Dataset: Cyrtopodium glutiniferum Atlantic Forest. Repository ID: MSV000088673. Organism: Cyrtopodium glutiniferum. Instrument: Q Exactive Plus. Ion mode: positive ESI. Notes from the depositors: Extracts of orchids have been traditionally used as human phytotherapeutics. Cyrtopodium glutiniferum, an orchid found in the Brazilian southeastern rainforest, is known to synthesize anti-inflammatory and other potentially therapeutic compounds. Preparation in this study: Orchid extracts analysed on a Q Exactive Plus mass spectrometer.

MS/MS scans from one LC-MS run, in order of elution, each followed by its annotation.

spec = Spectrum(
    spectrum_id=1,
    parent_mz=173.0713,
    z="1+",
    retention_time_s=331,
    ms2=[(70.0659, 4), (73.0657, 3), (91.0548, 1, "C7H7+ (C3H2N2O lost)"), (95.0609, 2), (105.0581, 3, "C7H7N+•"), (110.0608, 2), (111.0444, 2), (114.0918, 2), (128.0710, 3), (129.0562, 1), (131.0861, 3), (133.0527, 24, "C8H7NO+•"), (134.0563, 3), (145.1015, 2), (146.0601, 2, "C9H8NO+ (HCN lost)"), (155.0607, 15, "C10H7N2+ (H2O lost)"), (156.0686, 20, "C10H8N2+•"), (156.1026, 2), (157.0720, 3), (158.1096, 3), (161.0477, 5), (173.0714, 100, "C10H9N2O+ (precursor)")]
)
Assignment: C10H9N2O+; most likely C10H8N2O as [M+H]+. No structure assigned.
Chance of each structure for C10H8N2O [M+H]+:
  4-quinolylaldoxime, ON=Cc1ccnc2ccccc12 (10%)
  other (90%)

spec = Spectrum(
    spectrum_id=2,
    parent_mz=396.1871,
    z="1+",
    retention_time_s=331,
    ms2=[(70.0660, 8, "C4H8N+"), (85.0290, 5, "C4H5O2+"), (86.0971, 9, "C5H12N+"), (90.0557, 56, "C3H8NO2+"), (97.0291, 12, "C5H5O2+"), (109.0654, 10, "C7H9O+"), (116.0346, 10, "C4H6NO3+"), (120.0812, 10, "C8H10N+"), (125.0239, 23, "C6H5O3+"), (137.0601, 15, "C8H9O2+"), (138.0916, 9, "C8H12NO+"), (149.0213, 5), (153.0182, 10, "C7H5O4+"), (171.0290, 6, "C7H7O5+"), (175.1199, 13), (198.1131, 16, "C10H16NO3+"), (216.1236, 12, "C10H18NO4+"), (234.1343, 100, "C10H20NO5+"), (235.1380, 10), (260.1620, 10), (277.1187, 6), (294.0433, 24)]
)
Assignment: C16H30NO10+; most likely C16H29NO10 as [M+H]+. No structure assigned. Class: Fatty Acyls.

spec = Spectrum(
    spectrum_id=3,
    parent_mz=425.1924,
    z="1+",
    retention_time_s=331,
    ms2=[(69.0343, 8, "C4H5O+"), (70.0660, 19, "C4H8N+"), (85.0292, 19, "C4H5O2+"), (86.0609, 7, "C4H8NO+"), (86.0972, 6, "C5H12N+"), (97.0292, 8, "C5H5O2+"), (109.0290, 5, "C6H5O2+"), (114.0555, 9, "C5H8NO2+"), (118.0658, 5, "C8H8N+"), (127.0395, 8, "C6H7O3+"), (132.0660, 28, "C5H10NO3+"), (132.0813, 71, "C9H10N+"), (133.0849, 7), (144.0812, 9, "C10H10N+"), (146.0605, 45, "C9H8NO+"), (188.0711, 88, "C11H10NO2+"), (189.0747, 13), (213.1241, 11, "C10H17N2O3+"), (263.1398, 100, "C14H19N2O3+"), (264.1430, 16), (389.1731, 7, "C20H25N2O6+ (2 H2O lost)"), (425.1936, 65, "C20H29N2O8+ (precursor)")]
)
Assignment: C20H29N2O8+; most likely C20H28N2O8 as [M+H]+. No structure assigned.
Chance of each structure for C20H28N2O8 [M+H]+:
  CC(CNC(Cc1c[nH]c2ccccc12)C(=O)O)OC1OC(CO)C(O)C(O)C1O (in silico) (8%)
  CC(COC1OC(CO)C(O)C(O)C1O)NC(Cc1c[nH]c2ccccc12)C(=O)O (in silico) (5%)
  other (87%)

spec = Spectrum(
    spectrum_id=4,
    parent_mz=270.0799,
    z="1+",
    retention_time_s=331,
    ms2=[(71.9911, 8, "C2H2NS+"), (81.0708, 4), (105.0705, 10, "C8H9+"), (108.0451, 4, "C6H6NO+"), (109.0655, 11, "C7H9O+"), (117.9963, 32, "C3H4NO2S+"), (121.0654, 5, "C8H9O+"), (123.0447, 9, "C7H7O2+"), (137.0601, 47, "C8H9O2+"), (138.0636, 5), (151.0757, 6, "C9H11O2+"), (152.0836, 100, "C9H12O2+•"), (153.0870, 13), (164.0534, 8, "C9H10NS+"), (169.0322, 6, "C8H9O2S+"), (183.0481, 13, "C9H11O2S+ (C3H5NO2 lost)"), (192.0483, 58, "C10H10NOS+ (C2H6O3 lost)"), (193.0521, 10), (220.0435, 4, "C11H10NO2S+ (CH6O2 lost)"), (224.0742, 8, "C11H14NO2S+ (CH2O2 lost)"), (252.0891, 4), (270.0786, 24, "C12H16NO4S+ (precursor)")]
)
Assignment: C12H16NO4S+; most likely C12H15NO4S as [M+H]+. No structure assigned.

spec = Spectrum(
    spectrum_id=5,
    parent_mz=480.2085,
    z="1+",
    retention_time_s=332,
    ms2=[(69.0343, 12, "C4H5O+"), (70.0659, 10), (72.0815, 12), (84.0814, 9), (85.0292, 57, "C4H5O2+"), (86.0971, 14), (97.0290, 16, "C5H5O2+"), (107.0497, 13, "C7H7O+"), (121.0654, 100, "C8H9O+"), (122.0687, 9), (123.0446, 74, "C7H7O2+"), (124.0479, 8), (127.0394, 16, "C6H7O3+"), (136.0763, 14), (138.0552, 9), (139.0755, 10, "C8H11O2+"), (145.0503, 26, "C6H9O4+"), (247.0981, 8, "C14H15O4+"), (265.0712, 10), (283.0820, 35), (284.0850, 7), (301.1288, 15, "C14H21O7+")]
)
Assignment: C20H34NO12+; most likely C20H30O12 as [M+NH4]+. No structure assigned.

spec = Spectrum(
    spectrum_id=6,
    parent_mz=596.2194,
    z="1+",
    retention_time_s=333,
    ms2=[(69.0343, 27, "C4H5O+"), (70.0659, 8, "C4H8N+"), (81.0343, 27, "C5H5O+"), (85.0293, 58, "C4H5O2+"), (86.0970, 9, "C5H12N+"), (97.0291, 32, "C5H5O2+"), (99.0441, 8, "C5H7O2+"), (101.0237, 13, "C4H5O3+"), (107.0497, 8, "C7H7O+"), (109.0291, 55, "C6H5O2+"), (120.0810, 8, "C8H10N+"), (127.0396, 52, "C6H7O3+"), (137.0602, 100, "C8H9O2+"), (145.0503, 13, "C6H9O4+"), (156.0783, 6), (163.0598, 13), (187.0614, 40, "C8H11O5+"), (188.0642, 9), (205.0719, 6, "C8H13O6+"), (241.0711, 11, "C11H13O6+"), (245.0661, 29, "C10H13O7+"), (247.0820, 13, "C10H15O7+")]
)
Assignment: Ion formula probably C24H38NO16+.

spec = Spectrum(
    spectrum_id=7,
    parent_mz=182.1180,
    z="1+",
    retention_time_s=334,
    ms2=[(69.0343, 5, "C4H5O+"), (71.0499, 5, "C4H7O+"), (79.0549, 4, "C6H7+"), (81.0706, 4), (91.0549, 6, "C7H7+ (C3H9NO2 lost)"), (93.0705, 5, "C7H9+ (C3H7NO2 lost)"), (94.0658, 9, "C6H8N+ (C4H8O2 lost)"), (119.0496, 6, "C8H7O+ (C2H9NO lost)"), (119.0860, 8, "C9H11+ (CH5NO2 lost)"), (122.0606, 49, "C7H8NO+ (C3H8O lost)"), (123.0446, 10, "C7H7O2+ (C3H9N lost)"), (123.0641, 5), (123.0808, 4, "C8H11O+ (C2H5NO lost)"), (136.0761, 19, "C8H10NO+ (C2H6O lost)"), (136.1126, 4), (137.0968, 4), (146.0969, 7, "C10H12N+ (2 H2O lost)"), (147.0807, 6, "C10H11O+ (H2O + NH3 lost)"), (164.1075, 100, "C10H14NO+ (H2O lost)"), (165.0547, 6), (165.1114, 18), (182.1181, 41, "C10H16NO2+ (precursor)")]
)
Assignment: C10H16NO2+; most likely C10H15NO2 as [M+H]+. No structure assigned.

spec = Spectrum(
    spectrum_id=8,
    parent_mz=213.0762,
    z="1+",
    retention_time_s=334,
    ms2=[(70.0660, 11), (73.0292, 22, "C3H5O2+"), (79.0551, 10, "C6H7+"), (95.0500, 7, "C6H7O+"), (107.0498, 68, "C7H7O+"), (123.0446, 25, "C7H7O2+ (C3H6O3 lost)"), (135.0445, 24, "C8H7O2+ (C2H6O3 lost)"), (140.0471, 100, "C7H8O3+•"), (141.0539, 16), (150.0917, 14), (155.0706, 81, "C8H11O3+ (C2H2O2 lost)"), (156.0744, 11), (163.0393, 69, "C9H7O3+ (CH6O2 lost)"), (164.0428, 9), (167.0343, 75, "C8H7O4+ (C2H6O lost)"), (167.0708, 32, "C9H11O3+ (CH2O2 lost)"), (168.0379, 8), (168.1024, 50), (173.0814, 9), (195.0658, 25, "C10H11O4+ (H2O lost)"), (196.0973, 50), (213.0776, 24, "C10H13O5+ (precursor)")]
)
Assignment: Level 4: C10H12O5 | [M+H]+.

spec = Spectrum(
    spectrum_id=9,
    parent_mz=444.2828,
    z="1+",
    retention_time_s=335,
    ms2=[(57.0707, 4), (70.0659, 27, "C4H8N+"), (72.0816, 100, "C4H10N+"), (73.0849, 4), (84.0817, 12, "C5H10N+"), (85.0290, 8, "C4H5O2+"), (85.0656, 8, "C5H9O+"), (86.0972, 77, "C5H12N+"), (97.0290, 4), (127.0393, 9, "C6H7O3+"), (129.1028, 17, "C6H13N2O+"), (133.0612, 39, "C4H9N2O3+"), (147.0921, 7, "C9H11N2+"), (185.1656, 40, "C10H21N2O+"), (213.1605, 29, "C11H21N2O2+"), (215.1032, 4, "C9H15N2O4+"), (231.0972, 7), (232.1298, 57, "C9H18N3O4+"), (233.1322, 7), (247.1176, 7), (282.1528, 4), (312.2291, 17, "C16H30N3O3+")]
)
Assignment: C20H38N5O6+; most likely C20H37N5O6 as [M+H]+. No structure assigned.
Chance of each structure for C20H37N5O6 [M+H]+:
  CC(C)CC(N)C(=O)NC(C(=O)NC(C(=O)NC(CC(N)=O)C(=O)O)C(C)C)C(C)C (in silico) (11%)
  CC(C)CC(NC(=O)C(N)C(C)C)C(=O)NC(C(=O)NC(CC(N)=O)C(=O)O)C(C)C (4%)
  other (85%)

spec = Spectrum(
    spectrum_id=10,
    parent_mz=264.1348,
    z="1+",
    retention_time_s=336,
    ms2=[(67.0550, 7, "C5H7+"), (82.0661, 10, "C5H8N+"), (84.0817, 6, "C5H10N+"), (100.0764, 6, "C5H10NO+"), (107.0498, 9, "C7H7O+"), (117.0579, 6), (120.0811, 6, "C8H10N+"), (123.0446, 74, "C7H7O2+"), (124.0762, 21, "C7H10NO+"), (132.0813, 99, "C9H10N+"), (134.0967, 8, "C9H12N+"), (135.0806, 6, "C9H11O+"), (136.0758, 9, "C8H10NO+"), (160.0762, 22, "C10H10NO+"), (178.0868, 100, "C10H12NO2+ (C3H6N2O lost)"), (195.1138, 7, "C10H15N2O2+ (C3H3NO lost)"), (205.0978, 7, "C11H13N2O2+ (C2H5NO lost)"), (206.0817, 9, "C11H12NO3+ (C2H6N2 lost)"), (218.0813, 9, "C12H12NO3+ (CH6N2 lost)"), (237.1239, 14, "C12H17N2O3+ (HCN lost)"), (246.1703, 6), (247.1081, 18, "C13H15N2O3+ (NH3 lost)")]
)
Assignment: Ion formula probably C13H18N3O3+.

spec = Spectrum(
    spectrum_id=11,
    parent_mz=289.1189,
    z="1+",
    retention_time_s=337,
    ms2=[(202.0866, 4, "C12H12NO2+ (C3H5NO2 lost)"), (212.0716, 2), (214.0868, 11, "C13H12NO2+ (C2H5NO2 lost)"), (215.0916, 2), (229.0969, 2), (242.0818, 20, "C14H12NO3+ (CH5NO lost)"), (243.1134, 100, "C14H15N2O2+ (CH2O2 lost)"), (244.1167, 19), (271.1078, 11), (272.1140, 3), (289.1192, 88, "C15H17N2O4+ (precursor)")]
)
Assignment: C15H17N2O4+; most likely C15H16N2O4 as [M+H]+. No structure assigned.
Chance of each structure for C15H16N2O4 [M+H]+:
  C=C1C2=C(C(=O)C(C)=C(OC)C2=O)N2CC3C(N3C)C12O (6%)
  O=C1CNC2(O)C3Cc4ccc(O)c5c4C2(CCN3)C1O5 (4%)
  other (90%)

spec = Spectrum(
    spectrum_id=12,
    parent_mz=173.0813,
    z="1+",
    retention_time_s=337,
    ms2=[(55.0188, 12, "C3H3O+"), (55.0552, 9, "C4H7+"), (70.0660, 6), (73.0293, 24, "C3H5O2+"), (73.0656, 47, "C4H9O+"), (81.0706, 29, "C6H9+ (C2H4O4 lost)"), (83.0499, 5, "C5H7O+ (C3H6O3 lost)"), (85.0290, 5, "C4H5O2+ (C4H8O2 lost)"), (101.0240, 100, "C4H5O3+ (C4H8O lost)"), (102.0273, 7), (109.0654, 43, "C7H9O+ (CH2O2 + H2O lost)"), (110.0607, 7), (111.0447, 18, "C6H7O2+ (C2H6O2 lost)"), (119.0345, 7, "C4H7O4+ (C4H6 lost)"), (127.0759, 15, "C7H11O2+ (CH2O2 lost)"), (128.0712, 7), (131.0861, 11), (137.0603, 44, "C8H9O2+ (2 H2O lost)"), (138.0640, 6), (146.0605, 12), (155.0711, 8, "C8H11O3+ (H2O lost)"), (173.0824, 22, "C8H13O4+ (precursor)")]
)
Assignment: Ion formula C8H13O4+; adduct and structure open.

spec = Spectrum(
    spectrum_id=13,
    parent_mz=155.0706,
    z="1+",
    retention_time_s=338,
    ms2=[(67.0551, 33, "C5H7+ (C3H4O3 lost)"), (71.0500, 22, "C4H7O+ (C4H4O2 lost)"), (73.0769, 35), (81.0707, 65, "C6H9+ (C2H2O3 lost)"), (83.0499, 31, "C5H7O+ (C3H4O2 lost)"), (93.0707, 18, "C7H9+ (CH2O3 lost)"), (95.0499, 23, "C6H7O+ (C2H4O2 lost)"), (95.0863, 29), (99.0447, 23, "C5H7O2+ (C3H4O lost)"), (108.0815, 18), (109.0654, 45, "C7H9O+ (CH2O2 lost)"), (109.1018, 20), (110.0605, 18), (110.0716, 36), (111.0446, 100, "C6H7O2+ (C2H4O lost)"), (111.0811, 44, "C7H11O+ (CO2 lost)"), (129.0552, 44, "C6H9O3+ (C2H2 lost)"), (137.0599, 22, "C8H9O2+ (H2O lost)"), (137.0711, 19), (137.0966, 19), (138.0916, 59), (155.0709, 69, "C8H11O3+ (precursor)")]
)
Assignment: Ion formula C8H11O3+; adduct and structure open. Possibly formed in the source.

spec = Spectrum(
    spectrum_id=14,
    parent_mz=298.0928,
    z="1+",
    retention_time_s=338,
    ms2=[(69.0341, 12, "C4H5O+"), (83.0862, 36, "C6H11+"), (85.0292, 55, "C4H5O2+"), (87.0447, 14, "C4H7O2+"), (91.0548, 19, "C7H7+"), (101.0968, 43), (107.0497, 58, "C7H7O+"), (119.0497, 24, "C8H7O+"), (123.0447, 28, "C7H7O2+"), (127.0398, 23, "C6H7O3+"), (130.9393, 25), (135.0444, 13, "C8H7O2+"), (136.0762, 100, "C8H10NO+"), (145.0503, 21, "C6H9O4+"), (173.0606, 17, "C11H9O2+"), (187.0021, 21), (198.0551, 14, "C12H8NO2+"), (216.0662, 28, "C12H10NO3+ (CH6O4 lost)"), (234.0768, 48, "C12H12NO4+ (CH2O2 + H2O lost)"), (252.0875, 92, "C12H14NO5+ (CH2O2 lost)"), (262.0718, 12, "C13H12NO5+ (2 H2O lost)"), (280.0822, 15, "C13H14NO6+ (H2O lost)")]
)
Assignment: Ion formula C13H16NO7+; adduct and structure open. Class: Carboxylic acids and derivatives.

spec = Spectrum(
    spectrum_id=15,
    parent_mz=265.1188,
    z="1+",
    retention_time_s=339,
    ms2=[(67.0550, 9, "C5H7+"), (81.0341, 14, "C5H5O+"), (82.0657, 14, "C5H8N+"), (85.0292, 9, "C4H5O2+"), (86.0972, 77, "C5H12N+"), (87.1006, 10), (105.0702, 8, "C8H9+"), (107.0496, 15, "C7H7O+"), (109.0291, 37, "C6H5O2+"), (117.0577, 9), (123.0447, 88, "C7H7O2+"), (124.0764, 16, "C7H10NO+"), (132.0813, 100, "C9H10N+"), (134.0965, 15, "C9H12N+"), (152.0546, 12), (160.0758, 23, "C10H10NO+"), (178.0867, 83, "C10H12NO2+ (C3H5NO2 lost)"), (220.0967, 14), (237.1235, 13), (247.1098, 17, "C13H15N2O3+ (H2O lost)"), (248.0914, 11), (265.1203, 48, "C13H17N2O4+ (precursor)")]
)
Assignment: C13H17N2O4+; most likely C13H16N2O4 as [M+H]+. No structure assigned.
Chance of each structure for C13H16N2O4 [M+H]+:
  N-gamma-Acetyl-N-2-formyl-5-methoxykynurenamine, COc1ccc(NC=O)c(C(=O)CCNC(C)=O)c1 (9%)
  O=C(O)C(CO)NC(=O)C1Cc2ccccc2CN1 (8%)
  other (83%)

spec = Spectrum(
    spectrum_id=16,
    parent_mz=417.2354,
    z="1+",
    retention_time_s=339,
    ms2=[(70.0660, 39, "C4H8N+"), (72.0816, 78, "C4H10N+"), (84.0816, 13, "C5H10N+"), (85.0292, 4), (86.0972, 100, "C5H12N+"), (87.1005, 4), (107.0496, 13, "C7H7O+"), (137.0602, 25, "C8H9O2+"), (143.1181, 10, "C7H15N2O+"), (157.1338, 22, "C8H17N2O+"), (171.1129, 9, "C8H15N2O2+"), (173.1289, 9, "C8H17N2O2+"), (185.1293, 17, "C9H17N2O2+"), (203.0320, 7), (215.1397, 10, "C10H19N2O3+"), (217.1188, 31, "C9H17N2O4+"), (220.0976, 10, "C12H14NO3+"), (233.1142, 27, "C9H17N2O5+"), (238.1070, 4), (247.1291, 17, "C10H19N2O5+"), (284.1985, 12, "C14H26N3O3+"), (417.2363, 8, "C18H33N4O7+ (precursor)")]
)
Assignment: C18H33N4O7+; most likely C18H32N4O7 as [M+H]+. No structure assigned. Class: Polypeptides.

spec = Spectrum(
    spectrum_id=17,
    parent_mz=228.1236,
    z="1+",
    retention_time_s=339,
    ms2=[(69.0342, 12, "C4H5O+"), (70.0660, 54, "C4H8N+"), (71.0499, 13, "C4H7O+"), (81.0342, 58, "C5H5O+"), (86.0972, 17, "C5H12N+"), (99.0447, 17, "C5H7O2+"), (99.0811, 12, "C6H11O+"), (100.1129, 12, "C6H14N+"), (101.1161, 14), (109.0290, 32, "C6H5O2+"), (111.0810, 19, "C7H11O+"), (116.0713, 16, "C5H10NO2+"), (127.0395, 100, "C6H7O3+"), (138.0916, 28, "C8H12NO+ (C3H6O3 lost)"), (139.0758, 38, "C8H11O2+ (C3H7NO2 lost)"), (140.0705, 16, "C7H10NO2+ (C4H8O2 lost)"), (156.1026, 14, "C8H14NO2+ (C3H4O2 lost)"), (165.0914, 17, "C10H13O2+ (CH5NO2 lost)"), (182.1179, 19, "C10H16NO2+ (CH2O2 lost)"), (192.1019, 12, "C11H14NO2+ (2 H2O lost)"), (210.1133, 13, "C11H16NO3+ (H2O lost)"), (228.1236, 34, "C11H18NO4+ (precursor)")]
)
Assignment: Ion formula C11H18NO4+; adduct and structure open.

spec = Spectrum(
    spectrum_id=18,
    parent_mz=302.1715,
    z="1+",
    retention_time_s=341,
    ms2=[(67.0551, 6, "C5H7+"), (70.0658, 10, "C4H8N+"), (72.0816, 30, "C4H10N+"), (84.0815, 11, "C5H10N+"), (86.0608, 35, "C4H8NO+"), (86.0971, 88, "C5H12N+"), (95.0498, 9, "C6H7O+"), (113.0603, 26, "C6H9O2+"), (114.0555, 57, "C5H8NO2+"), (118.0868, 28, "C5H12NO2+"), (129.1029, 25, "C6H13N2O+"), (131.0820, 100, "C5H11N2O2+"), (143.1182, 8, "C7H15N2O+"), (171.1133, 9, "C8H15N2O2+"), (173.0925, 54, "C7H13N2O3+"), (185.0925, 20, "C8H13N2O3+"), (189.1241, 48, "C8H17N2O3+"), (190.1269, 5), (191.1032, 24, "C7H15N2O4+"), (199.1811, 16, "C11H23N2O+"), (208.0976, 5, "C11H14NO3+ (C2H10N2O2 lost)"), (227.1759, 16, "C12H23N2O2+ (CHNO3 lost)")]
)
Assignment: C13H24N3O5+; most likely C13H23N3O5 as [M+H]+. No structure assigned.

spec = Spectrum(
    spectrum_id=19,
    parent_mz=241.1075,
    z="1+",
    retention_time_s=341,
    ms2=[(81.0341, 4), (86.0608, 3), (93.0373, 11), (97.0654, 2), (107.0498, 6, "C7H7O+"), (121.0652, 2), (123.0446, 6, "C7H7O2+"), (126.0555, 3), (127.0396, 3), (127.0592, 3), (136.0621, 9), (136.0758, 4), (150.0914, 3), (167.0707, 100, "C9H11O3+ (C3H6O2 lost)"), (168.0740, 11), (178.0864, 6), (181.0863, 15, "C10H13O3+ (C2H4O2 lost)"), (182.0818, 3), (192.0792, 6), (196.0972, 7), (223.0938, 3), (224.0923, 13)]
)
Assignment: C12H17O5+; most likely C12H16O5 as [M+H]+. No structure assigned.

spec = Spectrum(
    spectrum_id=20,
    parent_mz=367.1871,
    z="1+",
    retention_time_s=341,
    ms2=[(69.0344, 35, "C4H5O+"), (81.0343, 23, "C5H5O+"), (85.0292, 100, "C4H5O2+"), (86.0972, 88, "C5H12N+"), (87.1003, 10), (97.0291, 37, "C5H5O2+"), (99.0447, 16, "C5H7O2+"), (101.0239, 58, "C4H5O3+"), (105.0190, 19, "C3H5O4+"), (107.0498, 61, "C7H7O+"), (109.0290, 26, "C6H5O2+"), (119.0345, 31, "C4H7O4+"), (127.0395, 74, "C6H7O3+"), (145.0499, 46, "C6H9O4+"), (148.0605, 16, "C5H10NO4+"), (187.0609, 17, "C8H11O5+"), (205.0710, 10, "C8H13O6+"), (245.0661, 37), (261.1452, 70, "C11H21N2O5+"), (262.1492, 13), (263.0768, 34), (326.1214, 13)]
)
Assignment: C18H27N2O6+; most likely C18H26N2O6 as [M+H]+. No structure assigned. Class: Carboxylic acids and derivatives.

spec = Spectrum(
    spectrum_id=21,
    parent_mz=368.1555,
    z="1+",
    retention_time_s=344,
    ms2=[(61.0292, 5, "C2H5O2+"), (69.0344, 15, "C4H5O+"), (73.0293, 6, "C3H5O2+"), (81.0342, 9, "C5H5O+"), (85.0292, 53, "C4H5O2+"), (97.0292, 32, "C5H5O2+"), (99.0449, 5, "C5H7O2+"), (101.0241, 26, "C4H5O3+"), (107.0498, 37, "C7H7O+"), (109.0290, 10, "C6H5O2+"), (110.0719, 5), (119.0346, 15, "C4H7O4+"), (123.0447, 100, "C7H7O2+"), (127.0396, 35, "C6H7O3+"), (137.0605, 4, "C8H9O2+"), (145.0502, 20, "C6H9O4+"), (207.1022, 78, "C12H15O3+"), (245.0662, 22), (263.0766, 15, "C10H15O8+"), (272.1118, 5), (321.1460, 10), (368.1552, 6, "C14H26NO10+ (precursor)")]
)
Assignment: C14H26NO10+; most likely C14H22O10 as [M+NH4]+. No structure assigned.

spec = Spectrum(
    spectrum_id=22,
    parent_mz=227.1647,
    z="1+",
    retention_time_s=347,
    ms2=[(71.0500, 38, "C4H7O+"), (81.0707, 20, "C6H9+"), (85.0656, 23, "C5H9O+"), (93.0706, 29, "C7H9+"), (95.0499, 100, "C6H7O+"), (95.0863, 25, "C7H11+"), (97.0655, 29, "C6H9O+"), (99.0448, 20, "C5H7O2+"), (99.0812, 40, "C6H11O+"), (100.1128, 80), (105.0706, 28, "C8H9+"), (107.0863, 27, "C8H11+"), (109.0655, 31, "C7H9O+"), (121.1018, 35, "C9H13+"), (133.1017, 41, "C10H13+ (C3H10O3 lost)"), (138.0918, 25), (139.0759, 27, "C8H11O2+ (C5H12O lost)"), (153.0916, 36, "C9H13O2+ (C4H10O lost)"), (171.1020, 24, "C9H15O3+ (C4H8 lost)"), (182.1181, 35), (210.1131, 51), (227.1653, 65, "C13H23O3+ (precursor)")]
)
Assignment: Ion formula C13H23O3+; adduct and structure open.

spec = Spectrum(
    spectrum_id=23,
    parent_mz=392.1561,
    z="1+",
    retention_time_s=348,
    ms2=[(70.0660, 9), (71.0863, 6, "C5H11+"), (72.0816, 12), (84.0818, 5), (85.0293, 12, "C4H5O2+"), (97.0292, 6, "C5H5O2+"), (107.0498, 24, "C7H7O+"), (110.0717, 5), (138.0553, 15), (149.0238, 34, "C8H5O3+"), (150.0272, 18), (150.0919, 7, "C9H12NO+"), (167.0343, 5, "C8H7O4+"), (167.0708, 100, "C9H11O3+"), (168.0760, 8), (180.0872, 5, "C6H14NO5+"), (181.0502, 7, "C9H9O4+"), (213.0763, 79, "C10H13O5+"), (214.0793, 8), (216.1229, 5), (309.1819, 16), (357.2023, 8)]
)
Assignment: C16H26NO10+; most likely C16H22O10 as [M+NH4]+. No structure assigned.

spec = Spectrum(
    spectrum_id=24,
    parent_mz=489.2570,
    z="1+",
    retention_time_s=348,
    ms2=[(70.0659, 23, "C4H8N+"), (72.0816, 100, "C4H10N+"), (74.0607, 5, "C3H8NO+"), (84.0450, 19, "C4H6NO+"), (84.0813, 10, "C5H10N+"), (86.0972, 74, "C5H12N+"), (102.0554, 15, "C4H8NO2+"), (107.0497, 13, "C7H7O+"), (110.0721, 6, "C5H8N3+"), (129.0664, 12, "C5H9N2O2+"), (131.0491, 15, "C9H7O+"), (148.0603, 20, "C5H10NO4+"), (197.1287, 12, "C10H17N2O2+"), (215.1397, 28, "C10H19N2O3+"), (243.1349, 13, "C11H19N2O4+"), (247.1300, 36, "C10H19N2O5+"), (265.1432, 14, "C13H19N3O3+•"), (309.1213, 4), (324.1914, 6), (342.2030, 7), (471.2527, 4), (489.2538, 29, "C21H37N4O9+ (precursor)")]
)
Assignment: C21H37N4O9+; most likely C21H36N4O9 as [M+H]+. No structure assigned. Class: Polypeptides.

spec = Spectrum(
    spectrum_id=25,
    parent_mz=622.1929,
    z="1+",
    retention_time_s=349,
    ms2=[(70.0658, 21, "C4H8N+"), (81.0340, 15, "C5H5O+"), (84.0451, 24, "C4H6NO+"), (97.0290, 52, "C5H5O2+"), (109.0288, 16, "C6H5O2+"), (130.0505, 47, "C5H8NO3+"), (142.0502, 15, "C6H8NO3+"), (178.0327, 76), (193.0324, 82), (208.0612, 45, "C10H10NO4+"), (238.0720, 49, "C11H12NO5+"), (256.0811, 20), (274.0930, 100), (275.0962, 16), (281.0602, 99), (296.0600, 26), (331.0986, 28), (538.1516, 36, "C24H21FN7O7+ (CH8O4 lost)"), (568.1603, 18, "C25H23FN7O8+ (3 H2O lost)"), (586.1695, 20, "C25H26N6O11+•"), (604.1822, 33, "C25H27FN7O10+ (H2O lost)"), (622.1920, 58, "C25H29FN7O11+ (precursor)")]
)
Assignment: C25H29FN7O11+ fits the precursor and fragments; [M+H]+ of C25H28FN7O11. Structure not assigned.
